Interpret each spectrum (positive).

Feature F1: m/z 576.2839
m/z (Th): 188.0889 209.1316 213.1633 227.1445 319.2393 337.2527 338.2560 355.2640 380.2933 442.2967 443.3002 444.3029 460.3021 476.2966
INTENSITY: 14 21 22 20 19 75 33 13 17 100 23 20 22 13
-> Peaks explained: 442.2967 C24H44NO4S+, 337.2527 C24H33O+, 213.1633 C16H21+. Composition C27H46NO10S+; not identified further. Confidence 0.99. It comes off at 4.3 min.

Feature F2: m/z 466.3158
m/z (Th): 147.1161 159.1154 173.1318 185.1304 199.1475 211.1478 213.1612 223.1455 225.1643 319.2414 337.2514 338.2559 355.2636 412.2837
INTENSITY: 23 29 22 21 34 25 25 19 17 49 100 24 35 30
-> Main product ions: 355.2636 C24H35O2+, 337.2514 C24H33O+, 319.2414 C24H31+. Level 3: C26H43NO6 | [M+H]+ | glycohyocholic acid or isomer | CC(CCC(=O)NCC(=O)O)C1CCC2C3C(O)C(O)C4CC(O)CCC4(C)C3CCC12C. It comes off at 4.5 min.

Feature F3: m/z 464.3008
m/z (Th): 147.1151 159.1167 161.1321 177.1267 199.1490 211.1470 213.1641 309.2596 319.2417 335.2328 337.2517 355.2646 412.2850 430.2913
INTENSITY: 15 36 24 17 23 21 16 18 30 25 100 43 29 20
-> Fragments: 337.2517 C24H33O+, 319.2417 C24H31+, 161.1321 C12H17+, 159.1167 C12H15+. Composition C26H42NO6+; not identified further. Likely class: Steroids and steroid derivatives. Confidence 0.98. It comes off at 4.5 min.

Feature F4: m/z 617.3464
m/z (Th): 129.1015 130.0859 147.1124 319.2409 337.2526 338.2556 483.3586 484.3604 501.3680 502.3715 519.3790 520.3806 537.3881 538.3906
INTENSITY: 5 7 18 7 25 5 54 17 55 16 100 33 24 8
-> Main product ions: 537.3881 C30H53N2O6+, 519.3790 C30H51N2O5+, 483.3586 C27H51N2O3S+, 147.1124 C6H15N2O2+. Likely formula C30H52N2O9S ([M+H]+, ion C30H53N2O9S+). Confidence 0.99. It comes off at 4.2 min.
Structure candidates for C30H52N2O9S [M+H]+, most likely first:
CC(CCC(=O)NC(CCCCN)C(=O)O)C1CCC2C3C(O)CC4CC(OS(=O)(=O)O)CCC4(C)C3CC(O)C12C (in silico) (0.11)
other (0.89)

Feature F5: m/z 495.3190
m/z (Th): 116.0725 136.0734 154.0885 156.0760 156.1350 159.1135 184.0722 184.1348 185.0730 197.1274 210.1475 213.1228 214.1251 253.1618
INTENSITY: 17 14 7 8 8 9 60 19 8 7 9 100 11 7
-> Unassigned. It comes off at 4.1 min.

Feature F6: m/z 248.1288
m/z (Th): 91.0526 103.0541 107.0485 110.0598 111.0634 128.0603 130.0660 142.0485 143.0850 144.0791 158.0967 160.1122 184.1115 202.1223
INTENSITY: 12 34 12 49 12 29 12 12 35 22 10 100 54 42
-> Main product ions: 202.1223 C13H16NO+, 184.1115 C13H14N+, 160.1122 C11H14N+, 143.0850 C11H11+, 110.0598 C6H8NO+, 103.0541 C8H7+. Likely formula C14H17NO3 ([M+H]+, ion C14H18NO3+). Confidence 0.93. It comes off at 4.2 min.
Structure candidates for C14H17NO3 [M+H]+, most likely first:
2-(4-oxopent-2-en-2-ylamino)-3-phenylpropanoic acid, CC(=O)C=C(C)NC(Cc1ccccc1)C(=O)O (0.45)
other (0.55)

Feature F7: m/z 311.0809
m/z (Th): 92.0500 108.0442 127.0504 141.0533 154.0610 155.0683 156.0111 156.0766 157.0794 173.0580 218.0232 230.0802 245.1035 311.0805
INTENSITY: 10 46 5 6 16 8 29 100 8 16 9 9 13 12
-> Fragment formulas: 156.0766 C6H10N3O2+, 108.0442 C6H6NO+. Composition C12H15N4O4S+; not identified further. Confidence 1.00. It comes off at 3.8 min.

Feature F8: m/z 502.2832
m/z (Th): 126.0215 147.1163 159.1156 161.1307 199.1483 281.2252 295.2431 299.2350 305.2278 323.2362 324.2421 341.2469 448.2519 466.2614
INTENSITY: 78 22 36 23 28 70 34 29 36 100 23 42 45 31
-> Assigned ions: 448.2519 C25H38NO4S+, 341.2469 C23H33O2+, 323.2362 C23H31O+, 126.0215 C2H8NO3S+. Likely formula C25H43NO7S ([M+H]+, ion C25H44NO7S+). Likely class: Steroids and steroid derivatives. Confidence 0.97. It comes off at 3.7 min.
Structure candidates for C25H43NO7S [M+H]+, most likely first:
CC(CC(=O)NCCS(=O)(=O)O)C1CCC2C3C(O)C(O)C4CC(O)CCC4(C)C3CCC12C (in silico) (0.21)
CC12CCC(O)CC1CC(O)C1C2CC(O)C2(C)C(CCCC(=O)NCCS(=O)(=O)O)CCC12 (0.05)
CC(CC(=O)NCCS(=O)(=O)O)C1CCC2C3C(O)CC4CC(O)CCC4(C)C3CC(O)C12C (0.03)
other (0.71)

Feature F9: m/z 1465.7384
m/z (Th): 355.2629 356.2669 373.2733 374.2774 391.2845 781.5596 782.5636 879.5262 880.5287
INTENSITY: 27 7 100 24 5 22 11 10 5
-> No annotation. It comes off at 4.6 min.

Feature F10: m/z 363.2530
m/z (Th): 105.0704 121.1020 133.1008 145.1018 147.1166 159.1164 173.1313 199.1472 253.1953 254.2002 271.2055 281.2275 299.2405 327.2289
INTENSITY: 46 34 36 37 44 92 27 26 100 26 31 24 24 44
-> Composition C22H35O4+; not identified further. This ion alone may not settle the call. Confidence 0.97. It comes off at 4.5 min.

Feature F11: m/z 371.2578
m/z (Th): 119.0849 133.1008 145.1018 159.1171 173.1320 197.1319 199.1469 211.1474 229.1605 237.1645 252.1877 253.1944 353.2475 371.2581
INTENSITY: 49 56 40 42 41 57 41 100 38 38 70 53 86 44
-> Fragment formulas: 353.2475 C24H33O2+, 211.1474 C16H19+, 197.1319 C15H17+, 133.1008 C10H13+. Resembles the [M+H-2H2O]+ spectrum of a known compound (CC(CCC(=O)O)C1C(O)CC2C3C(O)CC4CC(O)CCC4(C)C3CCC21C, m/z 373.2737); the precursor differs by -H2. Ion formula C24H35O3+. Treat the relationship as a lead only. It comes off at 4.4 min.

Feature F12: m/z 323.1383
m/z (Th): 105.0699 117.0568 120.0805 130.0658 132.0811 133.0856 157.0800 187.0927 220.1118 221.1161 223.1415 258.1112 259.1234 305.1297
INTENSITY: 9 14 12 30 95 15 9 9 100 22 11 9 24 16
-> Main product ions: 220.1118 C16H14N+, 132.0811 C9H10N+. Likely formula C19H18N2O3 ([M+H]+, ion C19H19N2O3+). Confidence 0.91. It comes off at 3.6 min.
Structure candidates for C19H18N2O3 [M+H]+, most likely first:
O=C(CNC(Cc1ccccc1)C(=O)O)c1c[nH]c2ccccc12 (in silico) (0.16)
other (0.84)

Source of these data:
Organism or sample type: Mus musculus
Acquired on: impact
Sample: method: C18 RP-UHPLC, Bruker Maxis Impact, positive ESI; health: healthy; material: caecum tissue; extract: methanol-water (1:1)
Project: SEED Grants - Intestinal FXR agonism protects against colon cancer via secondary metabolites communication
